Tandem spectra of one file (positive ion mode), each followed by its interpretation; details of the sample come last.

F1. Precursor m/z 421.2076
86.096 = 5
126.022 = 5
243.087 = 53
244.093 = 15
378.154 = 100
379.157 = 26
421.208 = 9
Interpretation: Not annotated. Eluted at 3.1 min.

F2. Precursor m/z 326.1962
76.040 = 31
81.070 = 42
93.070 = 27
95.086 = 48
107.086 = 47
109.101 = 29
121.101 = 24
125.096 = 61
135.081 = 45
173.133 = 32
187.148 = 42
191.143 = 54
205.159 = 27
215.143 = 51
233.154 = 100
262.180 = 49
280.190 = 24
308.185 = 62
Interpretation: Composition C17H28NO5+; not identified further. Eluted at 3.0 min.
Peak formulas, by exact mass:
- 76.040: C2H6NO2+
- 81.070: C6H9+
- 93.070: C7H9+
- 95.086: C7H11+
- 107.086: C8H11+
- 109.101: C8H13+
- 125.096: C8H13O+
- 135.081: C9H11O+
- 173.133: C13H17+
- 187.148: C14H19+
- 191.143: C13H19O+
- 205.159: C14H21O+
- 215.143: C15H19O+
- 233.154: C15H21O2+ (loss of C2H7NO3)
- 262.180: C16H24NO2+ (loss of CH2O2 + H2O)
- 280.190: C16H26NO3+ (loss of CH2O2)
- 308.185: C17H26NO4+ (loss of H2O)

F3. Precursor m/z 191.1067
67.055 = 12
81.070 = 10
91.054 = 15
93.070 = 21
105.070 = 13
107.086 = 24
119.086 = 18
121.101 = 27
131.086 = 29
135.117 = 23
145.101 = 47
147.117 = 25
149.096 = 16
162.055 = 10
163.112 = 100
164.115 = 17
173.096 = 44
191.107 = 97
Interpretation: Composition C12H15O2+; not identified further. Eluted at 3.1 min.
Peak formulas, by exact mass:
- 67.055: C5H7+
- 81.070: C6H9+
- 91.054: C7H7+
- 93.070: C7H9+ (loss of C5H6O2)
- 105.070: C8H9+ (loss of C4H6O2)
- 107.086: C8H11+ (loss of C4H4O2)
- 119.086: C9H11+ (loss of C3H4O2)
- 131.086: C10H11+ (loss of C2H4O2)
- 135.117: C10H15+ (loss of C2O2)
- 145.101: C11H13+ (loss of CH2O2)
- 147.117: C11H15+ (loss of CO2)
- 149.096: C10H13O+ (loss of C2H2O)
- 163.112: C11H15O+ (loss of CO)
- 173.096: C12H13O+ (loss of H2O)
- 191.107: C12H15O2+ precursor

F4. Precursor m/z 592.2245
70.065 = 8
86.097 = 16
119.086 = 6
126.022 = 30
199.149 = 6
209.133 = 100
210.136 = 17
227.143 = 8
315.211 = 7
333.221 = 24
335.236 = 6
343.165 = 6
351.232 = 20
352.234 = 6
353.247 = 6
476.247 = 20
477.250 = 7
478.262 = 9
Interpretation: Composition C26H42NO10S2+; not identified further. Class: Steroids and steroid derivatives. Eluted at 2.9 min.
Peak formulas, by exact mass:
- 70.065: C4H8N+
- 86.097: C5H12N+
- 119.086: C9H11+
- 126.022: C2H8NO3S+
- 199.149: C15H19+
- 209.133: C16H17+
- 227.143: C16H19O+
- 315.211: C24H27+
- 333.221: C24H29O+
- 335.236: C24H31O+
- 351.232: C24H31O2+
- 353.247: C24H33O2+
- 478.262: C22H40NO10+

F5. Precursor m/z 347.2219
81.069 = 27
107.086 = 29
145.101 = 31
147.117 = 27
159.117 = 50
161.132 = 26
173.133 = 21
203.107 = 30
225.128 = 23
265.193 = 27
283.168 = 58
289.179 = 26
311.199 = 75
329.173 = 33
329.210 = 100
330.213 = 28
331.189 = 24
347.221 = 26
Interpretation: Ion C21H31O4+, likely [M+H]+ of C21H30O4; structure open. Eluted at 2.9 min.
Peak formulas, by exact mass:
- 81.069: C6H9+
- 107.086: C8H11+
- 145.101: C11H13+
- 147.117: C11H15+
- 159.117: C12H15+
- 161.132: C12H17+
- 173.133: C13H17+
- 203.107: C13H15O2+
- 265.193: C20H25+ (loss of CH6O4)
- 283.168: C19H23O2+ (loss of C2H8O2)
- 289.179: C18H25O3+ (loss of C3H6O)
- 311.199: C21H27O2+ (loss of 2 H2O)
- 329.210: C21H29O3+ (loss of H2O)
- 331.189: C20H27O4+ (loss of CH4)
- 347.221: C21H31O4+ precursor

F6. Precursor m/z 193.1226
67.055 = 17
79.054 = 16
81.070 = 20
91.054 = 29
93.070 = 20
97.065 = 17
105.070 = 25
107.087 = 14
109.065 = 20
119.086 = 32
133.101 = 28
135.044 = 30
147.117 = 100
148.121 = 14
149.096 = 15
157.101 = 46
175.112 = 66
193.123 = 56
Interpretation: Composition C12H17O2+; not identified further. May be an in-source fragment. Eluted at 2.9 min.
Peak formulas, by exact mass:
- 67.055: C5H7+
- 79.054: C6H7+
- 81.070: C6H9+
- 91.054: C7H7+
- 93.070: C7H9+
- 97.065: C6H9O+ (loss of C6H8O)
- 105.070: C8H9+ (loss of C4H8O2)
- 109.065: C7H9O+ (loss of C5H8O)
- 119.086: C9H11+ (loss of C3H6O2)
- 133.101: C10H13+ (loss of C2H4O2)
- 135.044: C8H7O2+ (loss of C4H10)
- 147.117: C11H15+ (loss of CH2O2)
- 149.096: C10H13O+ (loss of C2H4O)
- 157.101: C12H13+ (loss of 2 H2O)
- 175.112: C12H15O+ (loss of H2O)
- 193.123: C12H17O2+ precursor

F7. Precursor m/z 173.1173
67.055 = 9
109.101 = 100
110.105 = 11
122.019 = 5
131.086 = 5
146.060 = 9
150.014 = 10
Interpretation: Ion C9H17O3+, likely [M+H]+ of C9H16O3; structure open. Eluted at 2.8 min.
Peak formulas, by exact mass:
- 67.055: C5H7+
- 109.101: C8H13+ (loss of CH2O2 + H2O)
Chance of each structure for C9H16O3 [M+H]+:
- FA 9:1+1O, O=CCCCCCCCC(=O)O: 11%
- 8-oxo-nonanoic acid, CC(=O)CCCCCCC(=O)O: 9%
- something else: 80%

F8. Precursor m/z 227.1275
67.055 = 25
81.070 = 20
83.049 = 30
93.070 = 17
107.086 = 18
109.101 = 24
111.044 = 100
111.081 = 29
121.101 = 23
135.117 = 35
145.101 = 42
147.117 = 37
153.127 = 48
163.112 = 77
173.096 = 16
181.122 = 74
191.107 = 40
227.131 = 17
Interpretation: Composition C12H19O4+; not identified further. May be an in-source fragment. Eluted at 3.0 min.
Peak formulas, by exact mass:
- 67.055: C5H7+
- 81.070: C6H9+
- 83.049: C5H7O+
- 93.070: C7H9+
- 107.086: C8H11+
- 109.101: C8H13+
- 111.044: C6H7O2+
- 111.081: C7H11O+
- 135.117: C10H15+ (loss of C2H4O4)
- 145.101: C11H13+ (loss of CH6O4)
- 147.117: C11H15+ (loss of CH4O4)
- 153.127: C10H17O+ (loss of C2H2O3)
- 163.112: C11H15O+ (loss of CH2O2 + H2O)
- 173.096: C12H13O+ (loss of 3 H2O)
- 181.122: C11H17O2+ (loss of CH2O2)
- 191.107: C12H15O2+ (loss of 2 H2O)

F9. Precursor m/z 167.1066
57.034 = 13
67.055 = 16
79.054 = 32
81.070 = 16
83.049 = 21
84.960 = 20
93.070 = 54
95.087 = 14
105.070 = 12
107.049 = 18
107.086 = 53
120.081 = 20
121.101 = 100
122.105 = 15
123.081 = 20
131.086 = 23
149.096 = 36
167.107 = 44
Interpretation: The ion is best explained as C10H15O2+. Eluted at 3.1 min.
Peak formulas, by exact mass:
- 57.034: C3H5O+
- 67.055: C5H7+
- 79.054: C6H7+ (loss of C4H8O2)
- 81.070: C6H9+ (loss of C4H6O2)
- 83.049: C5H7O+ (loss of C5H8O)
- 93.070: C7H9+ (loss of C3H6O2)
- 95.087: C7H11+ (loss of C3H4O2)
- 105.070: C8H9+ (loss of C2H6O2)
- 107.049: C7H7O+ (loss of C3H8O)
- 107.086: C8H11+ (loss of C2H4O2)
- 123.081: C8H11O+ (loss of C2H4O)
- 131.086: C10H11+ (loss of 2 H2O)
- 149.096: C10H13O+ (loss of H2O)
- 167.107: C10H15O2+ precursor

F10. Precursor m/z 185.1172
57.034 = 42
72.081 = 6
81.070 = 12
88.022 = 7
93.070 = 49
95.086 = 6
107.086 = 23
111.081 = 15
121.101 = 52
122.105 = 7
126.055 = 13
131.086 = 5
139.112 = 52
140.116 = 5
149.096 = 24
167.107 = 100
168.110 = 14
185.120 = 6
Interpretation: Composition C10H17O3+; not identified further. Eluted at 3.0 min.
Peak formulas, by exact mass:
- 57.034: C3H5O+
- 81.070: C6H9+
- 93.070: C7H9+ (loss of C3H8O3)
- 95.086: C7H11+ (loss of C3H6O3)
- 107.086: C8H11+ (loss of C2H6O3)
- 111.081: C7H11O+ (loss of C3H6O2)
- 131.086: C10H11+ (loss of 3 H2O)
- 139.112: C9H15O+ (loss of CH2O2)
- 149.096: C10H13O+ (loss of 2 H2O)
- 167.107: C10H15O2+ (loss of H2O)

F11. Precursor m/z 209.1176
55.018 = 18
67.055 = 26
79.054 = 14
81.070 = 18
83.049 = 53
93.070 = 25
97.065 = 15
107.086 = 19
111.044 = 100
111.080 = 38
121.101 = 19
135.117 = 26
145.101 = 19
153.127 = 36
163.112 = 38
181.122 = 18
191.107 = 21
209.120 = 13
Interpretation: Composition C12H17O3+; not identified further. May be an in-source fragment. Eluted at 3.1 min.
Peak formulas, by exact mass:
- 55.018: C3H3O+
- 67.055: C5H7+
- 79.054: C6H7+
- 81.070: C6H9+
- 83.049: C5H7O+
- 93.070: C7H9+
- 97.065: C6H9O+
- 107.086: C8H11+
- 111.044: C6H7O2+ (loss of C6H10O)
- 111.080: C7H11O+ (loss of C5H6O2)
- 135.117: C10H15+ (loss of C2H2O3)
- 145.101: C11H13+ (loss of CH2O2 + H2O)
- 153.127: C10H17O+ (loss of C2O2)
- 163.112: C11H15O+ (loss of CH2O2)
- 181.122: C11H17O2+ (loss of CO)
- 191.107: C12H15O2+ (loss of H2O)

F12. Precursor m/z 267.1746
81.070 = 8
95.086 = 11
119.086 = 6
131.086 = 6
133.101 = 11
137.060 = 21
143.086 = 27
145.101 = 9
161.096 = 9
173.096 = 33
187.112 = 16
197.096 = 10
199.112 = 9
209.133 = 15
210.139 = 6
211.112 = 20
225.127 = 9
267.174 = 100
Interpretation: Composition C19H23O+; not identified further. Eluted at 2.8 min.
Peak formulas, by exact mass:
- 81.070: C6H9+
- 95.086: C7H11+
- 119.086: C9H11+
- 131.086: C10H11+
- 133.101: C10H13+
- 143.086: C11H11+
- 145.101: C11H13+
- 161.096: C11H13O+
- 173.096: C12H13O+ (loss of C7H10)
- 187.112: C13H15O+ (loss of C6H8)
- 197.096: C14H13O+ (loss of C5H10)
- 199.112: C14H15O+ (loss of C5H8)
- 209.133: C16H17+ (loss of C3H6O)
- 211.112: C15H15O+ (loss of C4H8)
- 225.127: C16H17O+ (loss of C3H6)
- 267.174: C19H23O+ precursor

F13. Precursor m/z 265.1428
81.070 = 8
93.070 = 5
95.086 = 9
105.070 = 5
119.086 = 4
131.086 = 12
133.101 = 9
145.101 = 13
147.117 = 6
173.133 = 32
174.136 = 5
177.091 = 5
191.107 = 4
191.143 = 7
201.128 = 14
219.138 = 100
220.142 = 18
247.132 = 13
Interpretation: Ion C15H21O4+, likely [M+H]+ of C15H20O4; structure open. Eluted at 2.9 min.
Peak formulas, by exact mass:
- 81.070: C6H9+
- 93.070: C7H9+
- 95.086: C7H11+
- 105.070: C8H9+
- 119.086: C9H11+
- 131.086: C10H11+
- 133.101: C10H13+
- 145.101: C11H13+
- 147.117: C11H15+
- 173.133: C13H17+ (loss of C2H4O4)
- 177.091: C11H13O2+ (loss of C4H8O2)
- 191.107: C12H15O2+ (loss of C3H6O2)
- 191.143: C13H19O+ (loss of C2H2O3)
- 201.128: C14H17O+ (loss of CH2O2 + H2O)
- 219.138: C14H19O2+ (loss of CH2O2)
- 247.132: C15H19O3+ (loss of H2O)
Chance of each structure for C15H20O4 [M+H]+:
- C=C1C(=O)OCC1CC=C(C)CC1CC(C)C(=O)O1: 22%
- coriolopsin B, CC1(C)CC2=C(C(=O)O)C3CCC(C)(OC3=O)C2C1: 3%
- something else: 75%

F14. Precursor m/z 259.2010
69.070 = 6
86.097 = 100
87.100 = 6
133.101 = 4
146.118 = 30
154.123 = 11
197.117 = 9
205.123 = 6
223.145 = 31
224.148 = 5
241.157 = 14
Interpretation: Ion C13H27N2O3+, likely [M+H]+ of C13H26N2O3; structure open. Class: Carboxylic acids and derivatives. Eluted at 2.6 min.
Peak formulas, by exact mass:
- 69.070: C5H9+
- 86.097: C5H12N+
- 133.101: C10H13+
- 146.118: C7H16NO2+
- 154.123: C9H16NO+

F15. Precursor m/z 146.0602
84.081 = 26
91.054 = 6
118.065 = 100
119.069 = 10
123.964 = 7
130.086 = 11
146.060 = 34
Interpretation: Composition C9H8NO+; not identified further. Class: Indoles and derivatives. Eluted at 2.7 min.
Peak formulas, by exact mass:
- 91.054: C7H7+ (loss of C2HNO)
- 118.065: C8H8N+ (loss of CO)
- 146.060: C9H8NO+ precursor

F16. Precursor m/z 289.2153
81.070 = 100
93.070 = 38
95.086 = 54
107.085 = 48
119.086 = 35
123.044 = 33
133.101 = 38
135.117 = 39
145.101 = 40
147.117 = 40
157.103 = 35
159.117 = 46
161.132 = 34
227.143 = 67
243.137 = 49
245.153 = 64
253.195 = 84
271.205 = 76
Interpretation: No confident match or formula. Eluted at 2.9 min.

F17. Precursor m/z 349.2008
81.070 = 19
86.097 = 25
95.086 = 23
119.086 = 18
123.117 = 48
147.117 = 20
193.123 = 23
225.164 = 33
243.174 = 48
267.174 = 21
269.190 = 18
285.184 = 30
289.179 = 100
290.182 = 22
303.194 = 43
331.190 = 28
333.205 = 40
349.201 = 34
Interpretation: Formula only (level 4): ion C20H29O5+; adduct uncertain. Eluted at 2.8 min.
Peak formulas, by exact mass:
- 81.070: C6H9+
- 95.086: C7H11+
- 119.086: C9H11+
- 123.117: C9H15+
- 147.117: C11H15+
- 193.123: C12H17O2+
- 225.164: C17H21+
- 243.174: C17H23O+
- 267.174: C19H23O+ (loss of CH6O4)
- 269.190: C19H25O+ (loss of CH4O4)
- 285.184: C19H25O2+ (loss of CH2O2 + H2O)
- 289.179: C18H25O3+ (loss of C2H4O2)
- 303.194: C19H27O3+ (loss of CH2O2)
- 331.190: C20H27O4+ (loss of H2O)
- 349.201: C20H29O5+ precursor

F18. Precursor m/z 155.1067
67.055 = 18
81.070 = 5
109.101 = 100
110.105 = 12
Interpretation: Ion C9H15O2+, likely [M+H]+ of C9H14O2; structure open. Eluted at 2.8 min.
Peak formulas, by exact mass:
- 67.055: C5H7+ (loss of C4H8O2)
- 81.070: C6H9+ (loss of C3H6O2)
- 109.101: C8H13+ (loss of CH2O2)

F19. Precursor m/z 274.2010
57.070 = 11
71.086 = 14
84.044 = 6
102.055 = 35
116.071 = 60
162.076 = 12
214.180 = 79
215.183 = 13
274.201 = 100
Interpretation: Ion C14H28NO4+, likely [M+H]+ of C14H27NO4; structure open. Class: Carboxylic acids and derivatives. Eluted at 2.8 min.
Peak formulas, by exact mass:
- 57.070: C4H9+
- 71.086: C5H11+
- 84.044: C4H6NO+
- 102.055: C4H8NO2+
- 116.071: C5H10NO2+
- 162.076: C6H12NO4+
- 214.180: C12H24NO2+ (loss of C2H4O2)
- 274.201: C14H28NO4+ precursor

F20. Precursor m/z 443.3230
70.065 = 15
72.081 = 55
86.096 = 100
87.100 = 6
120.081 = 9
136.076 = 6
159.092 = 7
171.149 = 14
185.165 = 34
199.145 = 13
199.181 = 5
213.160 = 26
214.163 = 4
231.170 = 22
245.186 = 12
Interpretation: Ion C22H43N4O5+, likely [M+H]+ of C22H42N4O5; structure open. Class: Polypeptides. Eluted at 2.7 min.
Peak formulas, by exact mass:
- 70.065: C4H8N+
- 72.081: C4H10N+
- 86.096: C5H12N+
- 120.081: C8H10N+
- 136.076: C8H10NO+
- 159.092: C10H11N2+
- 171.149: C9H19N2O+
- 185.165: C10H21N2O+
- 199.145: C10H19N2O2+
- 199.181: C11H23N2O+
- 213.160: C11H21N2O2+
- 231.170: C11H23N2O3+
- 245.186: C12H25N2O3+

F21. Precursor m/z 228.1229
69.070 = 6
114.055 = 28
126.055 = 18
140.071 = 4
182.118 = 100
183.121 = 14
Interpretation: Ion C11H18NO4+, likely [M+H]+ of C11H17NO4; structure open. Class: Carboxylic acids and derivatives. Eluted at 2.8 min.
Peak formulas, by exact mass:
- 69.070: C5H9+
- 114.055: C5H8NO2+
- 126.055: C6H8NO2+
- 140.071: C7H10NO2+ (loss of C4H8O2)
- 182.118: C10H16NO2+ (loss of CH2O2)
Chance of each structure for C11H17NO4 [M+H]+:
- 2-(2,6-dioxopiperidin-1-yl)-4-methylpentanoic acid, CC(C)CC(C(=O)O)N1C(=O)CCCC1=O: 15%
- 2-(2,6-dioxopiperidin-1-yl)-3-methylpentanoic acid, CCC(C)C(C(=O)O)N1C(=O)CCCC1=O: 14%
- 2-(2,6-dioxopiperidin-1-yl)hexanoic acid, CCCCC(C(=O)O)N1C(=O)CCCC1=O: 8%
- something else: 63%

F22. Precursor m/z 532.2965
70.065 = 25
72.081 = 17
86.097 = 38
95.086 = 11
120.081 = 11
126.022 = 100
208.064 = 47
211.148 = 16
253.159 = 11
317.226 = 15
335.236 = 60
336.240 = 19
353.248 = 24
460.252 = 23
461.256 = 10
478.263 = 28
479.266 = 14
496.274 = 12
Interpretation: Ion C26H46NO8S+, likely [M+H]+ of C26H45NO8S; structure open. Class: Steroids and steroid derivatives. Eluted at 3.0 min.
Peak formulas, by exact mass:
- 70.065: C4H8N+
- 72.081: C4H10N+
- 86.097: C5H12N+
- 95.086: C7H11+
- 120.081: C8H10N+
- 126.022: C2H8NO3S+
- 208.064: C7H14NO4S+
- 211.148: C16H19+
- 253.159: C18H21O+
- 317.226: C24H29+
- 335.236: C24H31O+
- 353.248: C24H33O2+
- 460.252: C26H38NO4S+ (loss of H8O4)
- 478.263: C26H40NO5S+ (loss of 3 H2O)
- 496.274: C26H42NO6S+ (loss of 2 H2O)
Chance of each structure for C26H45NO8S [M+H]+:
- CC(CCC(=O)NCCS(=O)(=O)O)C1CCC2(O)C3C(O)CC4CC(O)CC(O)C4(C)C3CCC12C: 4%
- CC(CCC(=O)NCCS(=O)(=O)O)C1CCC2C3C(O)C(O)C4CC(O)CCC4(C)C3CC(O)C12C (in silico): 3%
- CC(CCC(=O)NCCS(=O)(=O)O)C1C(O)CC2C3C(O)C(O)C4CC(O)CCC4(C)C3CCC21C (in silico): 3%
- something else: 90%

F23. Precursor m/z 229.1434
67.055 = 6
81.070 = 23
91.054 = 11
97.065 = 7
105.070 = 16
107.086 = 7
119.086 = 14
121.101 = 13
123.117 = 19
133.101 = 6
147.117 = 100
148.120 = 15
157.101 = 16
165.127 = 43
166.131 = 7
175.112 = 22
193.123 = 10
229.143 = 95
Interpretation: Composition C12H21O4+; not identified further. Eluted at 2.9 min.
Peak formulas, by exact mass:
- 67.055: C5H7+
- 81.070: C6H9+
- 91.054: C7H7+
- 97.065: C6H9O+
- 105.070: C8H9+
- 107.086: C8H11+
- 119.086: C9H11+
- 123.117: C9H15+
- 133.101: C10H13+ (loss of C2H8O4)
- 147.117: C11H15+ (loss of CH6O4)
- 157.101: C12H13+ (loss of H8O4)
- 165.127: C11H17O+ (loss of CH2O2 + H2O)
- 175.112: C12H15O+ (loss of 3 H2O)
- 193.123: C12H17O2+ (loss of 2 H2O)
- 229.143: C12H21O4+ precursor

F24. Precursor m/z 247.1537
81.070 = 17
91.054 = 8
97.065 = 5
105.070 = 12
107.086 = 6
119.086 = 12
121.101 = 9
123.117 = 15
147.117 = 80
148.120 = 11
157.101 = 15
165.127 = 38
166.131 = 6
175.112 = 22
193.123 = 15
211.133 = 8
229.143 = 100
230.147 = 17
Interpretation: Ion C12H23O5+, likely [M+H]+ of C12H22O5; structure open. Eluted at 2.9 min.
Peak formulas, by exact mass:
- 81.070: C6H9+
- 91.054: C7H7+
- 97.065: C6H9O+
- 105.070: C8H9+
- 107.086: C8H11+
- 119.086: C9H11+
- 123.117: C9H15+
- 147.117: C11H15+
- 157.101: C12H13+ (loss of H10O5)
- 165.127: C11H17O+ (loss of CH6O4)
- 175.112: C12H15O+ (loss of H8O4)
- 193.123: C12H17O2+ (loss of 3 H2O)
- 211.133: C12H19O3+ (loss of 2 H2O)
- 229.143: C12H21O4+ (loss of H2O)
Chance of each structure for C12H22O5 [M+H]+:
- 3-hydroxydodecanedioic acid, O=C(O)CCCCCCCCC(O)CC(=O)O: 43%
- 6-hydroxydodecanedioic acid, O=C(O)CCCCCC(O)CCCCC(=O)O: 8%
- 5-hydroxydodecanedioic acid, O=C(O)CCCCCCC(O)CCCC(=O)O: 5%
- something else: 44%

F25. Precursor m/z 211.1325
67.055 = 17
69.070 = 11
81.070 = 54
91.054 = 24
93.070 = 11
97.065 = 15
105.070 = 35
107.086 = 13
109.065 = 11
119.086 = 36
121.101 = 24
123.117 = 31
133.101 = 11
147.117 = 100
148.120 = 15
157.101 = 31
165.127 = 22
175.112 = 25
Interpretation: Composition C12H19O3+; not identified further. May be an in-source fragment. Eluted at 2.9 min.
Peak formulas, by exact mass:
- 67.055: C5H7+
- 69.070: C5H9+
- 81.070: C6H9+
- 91.054: C7H7+
- 93.070: C7H9+
- 97.065: C6H9O+
- 105.070: C8H9+
- 107.086: C8H11+
- 109.065: C7H9O+
- 119.086: C9H11+ (loss of C3H8O3)
- 123.117: C9H15+ (loss of C3H4O3)
- 133.101: C10H13+ (loss of C2H6O3)
- 147.117: C11H15+ (loss of CH2O2 + H2O)
- 157.101: C12H13+ (loss of 3 H2O)
- 165.127: C11H17O+ (loss of CH2O2)
- 175.112: C12H15O+ (loss of 2 H2O)

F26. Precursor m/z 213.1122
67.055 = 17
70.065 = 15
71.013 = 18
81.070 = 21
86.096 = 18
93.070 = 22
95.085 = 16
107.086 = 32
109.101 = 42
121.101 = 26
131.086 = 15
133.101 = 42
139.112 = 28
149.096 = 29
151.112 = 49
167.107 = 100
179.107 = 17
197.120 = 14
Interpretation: Level 4: C11H17O4+. Eluted at 2.7 min.
Peak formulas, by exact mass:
- 67.055: C5H7+
- 71.013: C3H3O2+
- 81.070: C6H9+
- 93.070: C7H9+
- 95.085: C7H11+
- 107.086: C8H11+
- 109.101: C8H13+
- 131.086: C10H11+ (loss of CH6O4)
- 133.101: C10H13+ (loss of CH4O4)
- 139.112: C9H15O+ (loss of C2H2O3)
- 149.096: C10H13O+ (loss of CH2O2 + H2O)
- 151.112: C10H15O+ (loss of CH2O3)
- 167.107: C10H15O2+ (loss of CH2O2)

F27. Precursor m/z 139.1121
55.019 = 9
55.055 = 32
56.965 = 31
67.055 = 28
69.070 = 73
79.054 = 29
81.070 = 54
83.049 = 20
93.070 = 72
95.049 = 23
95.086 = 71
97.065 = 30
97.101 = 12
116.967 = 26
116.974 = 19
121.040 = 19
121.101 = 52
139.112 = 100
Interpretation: Composition C9H15O+; not identified further. Eluted at 2.9 min.
Peak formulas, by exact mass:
- 55.019: C3H3O+ (loss of C6H12)
- 55.055: C4H7+ (loss of C5H8O)
- 67.055: C5H7+ (loss of C4H8O)
- 69.070: C5H9+ (loss of C4H6O)
- 79.054: C6H7+ (loss of C3H8O)
- 81.070: C6H9+ (loss of C3H6O)
- 83.049: C5H7O+ (loss of C4H8)
- 93.070: C7H9+ (loss of C2H6O)
- 95.049: C6H7O+ (loss of C3H8)
- 95.086: C7H11+ (loss of C2H4O)
- 97.065: C6H9O+ (loss of C3H6)
- 97.101: C7H13+ (loss of C2H2O)
- 139.112: C9H15O+ precursor

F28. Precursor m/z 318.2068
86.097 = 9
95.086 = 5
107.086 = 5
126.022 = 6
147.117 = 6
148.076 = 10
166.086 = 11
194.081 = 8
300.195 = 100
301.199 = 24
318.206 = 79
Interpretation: Composition C19H28NO3+; not identified further. Eluted at 2.8 min.
Peak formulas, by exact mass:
- 86.097: C5H12N+
- 95.086: C7H11+
- 107.086: C8H11+
- 147.117: C11H15+
- 148.076: C9H10NO+
- 166.086: C9H12NO2+
- 194.081: C10H12NO3+
- 300.195: C19H26NO2+ (loss of H2O)
- 318.206: C19H28NO3+ precursor

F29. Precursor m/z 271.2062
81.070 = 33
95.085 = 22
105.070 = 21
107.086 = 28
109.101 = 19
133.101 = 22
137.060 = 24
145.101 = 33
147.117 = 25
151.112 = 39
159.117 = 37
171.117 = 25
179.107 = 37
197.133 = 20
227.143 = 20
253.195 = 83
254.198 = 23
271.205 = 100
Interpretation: Level 4: C19H27O+. Eluted at 2.9 min.
Peak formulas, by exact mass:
- 81.070: C6H9+
- 95.085: C7H11+
- 105.070: C8H9+
- 107.086: C8H11+
- 109.101: C8H13+
- 133.101: C10H13+
- 145.101: C11H13+
- 147.117: C11H15+
- 151.112: C10H15O+
- 159.117: C12H15+
- 171.117: C13H15+
- 197.133: C15H17+ (loss of C4H10O)
- 227.143: C16H19O+ (loss of C3H8)
- 253.195: C19H25+ (loss of H2O)
- 271.205: C19H27O+ precursor

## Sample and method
Organism or sample type: Mus musculus
Instrument: Q-Exactive
Preparation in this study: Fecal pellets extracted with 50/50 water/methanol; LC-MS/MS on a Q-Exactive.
Sample metadata: time: collection 5; dose: 4 weeks; medium: high-fat diet; extract: 50/50 water/methanol; setting: On counter; latitude and longitude as deposited: 32.84 N, 117.26 W; material: feces; genotype: LDLR knockout; treatment: room air control; cage: 11
Title: Mouse Fecal Metabolites
